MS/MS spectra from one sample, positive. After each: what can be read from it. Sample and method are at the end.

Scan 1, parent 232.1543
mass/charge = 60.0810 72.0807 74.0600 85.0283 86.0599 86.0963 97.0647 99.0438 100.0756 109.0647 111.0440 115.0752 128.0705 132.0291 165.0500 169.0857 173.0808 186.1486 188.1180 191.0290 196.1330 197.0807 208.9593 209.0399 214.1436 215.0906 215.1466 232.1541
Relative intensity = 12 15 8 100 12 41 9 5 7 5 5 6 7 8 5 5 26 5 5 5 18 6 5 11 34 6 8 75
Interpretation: acylcarnitine; CAR 4:0; C11H21NO4; [M+H]+. The spectrum gives chain length, not branching or attachment site. RT 38 s.
Peak assignments: 60.0810 C3H10N+ (loss of C8H12O4); 72.0807 C4H10N+ (loss of C7H12O4); 74.0600 C3H8NO+ (loss of C8H14O3); 85.0283 C4H5O2+ (loss of C7H17NO2); 86.0599 C4H8NO+ (loss of C7H14O3); 86.0963 C5H12N+ (loss of C6H10O4); 97.0647 C6H9O+ (loss of C5H13NO3); 99.0438 C5H7O2+ (loss of C6H15NO2); 100.0756 C5H10NO+ (loss of C6H12O3); 109.0647 C7H9O+ (loss of C4H13NO3); 111.0440 C6H7O2+ (loss of C5H15NO2); 115.0752 C6H11O2+ (loss of C5H11NO2); 128.0705 C6H10NO2+ (loss of C5H12O2); 132.0291 C4H6NO4+ (loss of C7H16); 169.0857 C9H13O3+ (loss of C2H9NO); 173.0808 C8H13O4+ (loss of C3H9N); 186.1486 C10H20NO2+ (loss of CH2O2); 196.1330 C11H18NO2+ (loss of 2 H2O); 214.1436 C11H20NO3+ (loss of H2O); 232.1541 C11H22NO4+ precursor

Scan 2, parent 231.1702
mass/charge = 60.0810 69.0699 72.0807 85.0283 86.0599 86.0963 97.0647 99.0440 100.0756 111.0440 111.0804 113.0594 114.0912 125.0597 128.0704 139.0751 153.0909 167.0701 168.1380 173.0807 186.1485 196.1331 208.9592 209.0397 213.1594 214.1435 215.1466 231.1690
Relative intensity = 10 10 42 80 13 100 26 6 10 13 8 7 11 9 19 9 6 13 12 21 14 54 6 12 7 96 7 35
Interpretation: Ion formula C11H23N2O3+; adduct and structure open. Estimated probability 0.94. RT 39 s.
Peak assignments: 60.0810 C3H10N+ (loss of C8H13NO3); 69.0699 C5H9+ (loss of C6H14N2O3); 72.0807 C4H10N+ (loss of C7H13NO3); 85.0283 C4H5O2+ (loss of C7H18N2O); 86.0599 C4H8NO+ (loss of C7H15NO2); 86.0963 C5H12N+ (loss of C6H11NO3); 97.0647 C6H9O+ (loss of C5H14N2O2); 99.0440 C5H7O2+ (loss of C6H16N2O); 100.0756 C5H10NO+ (loss of C6H13NO2); 111.0440 C6H7O2+ (loss of C5H16N2O); 111.0804 C7H11O+ (loss of C4H12N2O2); 113.0594 C6H9O2+ (loss of C5H14N2O); 114.0912 C6H12NO+ (loss of C5H11NO2); 125.0597 C7H9O2+ (loss of C4H14N2O); 128.0704 C6H10NO2+ (loss of C5H13NO); 139.0751 C8H11O2+ (loss of C3H12N2O); 153.0909 C9H13O2+ (loss of C2H10N2O); 168.1380 C10H18NO+ (loss of CH5NO2); 186.1485 C10H20NO2+ (loss of CH3NO); 196.1331 C11H18NO2+ (loss of H2O + NH3); 213.1594 C11H21N2O2+ (loss of H2O); 214.1435 C11H20NO3+ (loss of NH3); 231.1690 C11H23N2O3+ precursor

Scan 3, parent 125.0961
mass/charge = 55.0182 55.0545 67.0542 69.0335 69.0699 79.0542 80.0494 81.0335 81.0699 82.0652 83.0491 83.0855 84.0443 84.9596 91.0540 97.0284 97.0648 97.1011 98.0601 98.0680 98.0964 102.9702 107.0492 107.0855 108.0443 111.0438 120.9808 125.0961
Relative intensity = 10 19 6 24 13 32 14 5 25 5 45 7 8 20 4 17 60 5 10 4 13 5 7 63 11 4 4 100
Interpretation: Ion formula C8H13O+; adduct and structure open. Estimated probability 1.00. RT 41 s.
Peak assignments: 55.0182 C3H3O+ (loss of C5H10); 55.0545 C4H7+ (loss of C4H6O); 67.0542 C5H7+ (loss of C3H6O); 69.0335 C4H5O+ (loss of C4H8); 69.0699 C5H9+ (loss of C3H4O); 79.0542 C6H7+ (loss of C2H6O); 81.0335 C5H5O+ (loss of C3H8); 81.0699 C6H9+ (loss of C2H4O); 83.0491 C5H7O+ (loss of C3H6); 83.0855 C6H11+ (loss of C2H2O); 91.0540 C7H7+ (loss of CH6O); 97.0648 C6H9O+ (loss of C2H4); 97.1011 C7H13+ (loss of CO); 107.0855 C8H11+ (loss of H2O); 125.0961 C8H13O+ precursor

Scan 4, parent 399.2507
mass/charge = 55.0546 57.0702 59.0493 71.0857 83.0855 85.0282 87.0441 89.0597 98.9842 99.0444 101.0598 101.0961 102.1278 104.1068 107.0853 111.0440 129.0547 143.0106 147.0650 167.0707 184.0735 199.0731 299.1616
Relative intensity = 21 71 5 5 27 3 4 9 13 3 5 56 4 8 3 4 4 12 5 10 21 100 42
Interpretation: [M+H]+ of C18H39O7P: Tri(butoxyethyl)phosphate, CCCCOCCOP(=O)(OCCOCCCC)OCCOCCCC, or an isomer much like it. Class: Organic phosphoric acids and derivatives. Estimated probability 0.93. RT 42 s.
Structure candidates for C18H39O7P [M+H]+, most likely first: 0.47 Tri(butoxyethyl)phosphate, CCCCOCCOP(=O)(OCCOCCCC)OCCOCCCC; 0.53 other
Peak assignments: 55.0546 C4H7+; 57.0702 C4H9+; 59.0493 C3H7O+; 71.0857 C5H11+; 83.0855 C6H11+; 87.0441 C4H7O2+; 89.0597 C4H9O2+; 98.9842 H4O4P+; 101.0598 C5H9O2+; 101.0961 C6H13O+; 143.0106 C2H8O5P+; 147.0650 C6H11O4+; 167.0707 C9H11O3+; 184.0735 C9H12O4+•; 199.0731 C6H16O5P+; 299.1616 C12H28O6P+ (loss of C6H12O)

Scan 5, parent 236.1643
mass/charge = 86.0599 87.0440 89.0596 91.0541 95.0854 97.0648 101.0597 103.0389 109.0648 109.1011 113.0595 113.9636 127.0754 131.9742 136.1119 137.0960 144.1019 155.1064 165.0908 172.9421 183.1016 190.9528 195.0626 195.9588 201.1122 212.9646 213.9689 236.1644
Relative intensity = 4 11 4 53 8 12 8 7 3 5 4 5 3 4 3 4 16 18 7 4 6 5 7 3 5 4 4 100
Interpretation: Ion formula C14H22NO2+; adduct and structure open. Estimated probability 1.00. RT 43 s.
Peak assignments: 86.0599 C4H8NO+ (loss of C10H14O); 87.0440 C4H7O2+ (loss of C10H15N); 91.0541 C7H7+ (loss of C7H15NO2); 95.0854 C7H11+ (loss of C7H11NO2); 97.0648 C6H9O+ (loss of C8H13NO); 101.0597 C5H9O2+ (loss of C9H13N); 109.0648 C7H9O+ (loss of C7H13NO); 109.1011 C8H13+ (loss of C6H9NO2); 113.0595 C6H9O2+ (loss of C8H13N); 127.0754 C7H11O2+ (loss of C7H11N); 136.1119 C9H14N+ (loss of C5H8O2); 137.0960 C9H13O+ (loss of C5H9NO); 144.1019 C7H14NO2+ (loss of C7H8); 155.1064 C9H15O2+ (loss of C5H7N); 165.0908 C10H13O2+ (loss of C4H9N); 236.1644 C14H22NO2+ precursor

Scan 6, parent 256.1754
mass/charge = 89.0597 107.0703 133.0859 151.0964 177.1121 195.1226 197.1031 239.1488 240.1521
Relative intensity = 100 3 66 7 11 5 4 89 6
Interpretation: Best structure, with high confidence: pentaethylene glycol, OCCOCCOCCOCCOCCO (C10H22O6, [M+NH4]+). Class: Organooxygen compounds. Estimated probability 0.91. RT 44 s.
Structure candidates for C10H22O6 [M+NH4]+, most likely first: 0.91 pentaethylene glycol, OCCOCCOCCOCCOCCO; 0.09 other
Peak assignments: 89.0597 C4H9O2+ (*CCOCCO); 133.0859 C6H13O3+ (*CCOCCOCCO); 151.0964 C6H15O4+ (*OCCOCCOCCO); 177.1121 C8H17O4+ (*CCOCCOCCOCCO); 195.1226 C8H19O5+ (*OCCOCCOCCOCCO); 239.1488 C10H23O6+ (loss of NH3)

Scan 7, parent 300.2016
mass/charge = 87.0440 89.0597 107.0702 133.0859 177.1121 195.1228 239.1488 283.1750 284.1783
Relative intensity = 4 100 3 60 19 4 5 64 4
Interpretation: Best structure, with high confidence: Hexaethylene glycol, OCCOCCOCCOCCOCCOCCO (C12H26O7, [M+NH4]+). Estimated probability 0.95. RT 44 s.
Structure candidates for C12H26O7 [M+NH4]+, most likely first: 0.95 Hexaethylene glycol, OCCOCCOCCOCCOCCOCCO; 0.05 other
Peak assignments: 87.0440 C4H7O2+; 89.0597 C4H9O2+ (*CCOCCO); 133.0859 C6H13O3+ (*CCOCCOCCO); 239.1488 C10H23O6+ (*OCCOCCOCCOCCOCCO); 283.1750 C12H27O7+ (loss of NH3)

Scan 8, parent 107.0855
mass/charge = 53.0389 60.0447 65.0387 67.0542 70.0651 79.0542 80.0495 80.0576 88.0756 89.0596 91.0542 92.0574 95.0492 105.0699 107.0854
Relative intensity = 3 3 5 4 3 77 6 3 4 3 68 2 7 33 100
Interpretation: Ion formula C8H11+; adduct and structure open. May be an in-source fragment. Estimated probability 1.00. RT 44 s.
Peak assignments: 53.0389 C4H5+ (loss of C4H6); 65.0387 C5H5+ (loss of C3H6); 67.0542 C5H7+ (loss of C3H4); 79.0542 C6H7+ (loss of C2H4); 91.0542 C7H7+ (loss of CH4); 107.0854 C8H11+ precursor

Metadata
Source given for the study: built environment
Acquired on: Q Exactive
This injection: setting: research building; material: cloth surface swab; extract: 50% ethanol; method: C18 positive ESI Q Exactive Plus; surface location: floor_office
Title: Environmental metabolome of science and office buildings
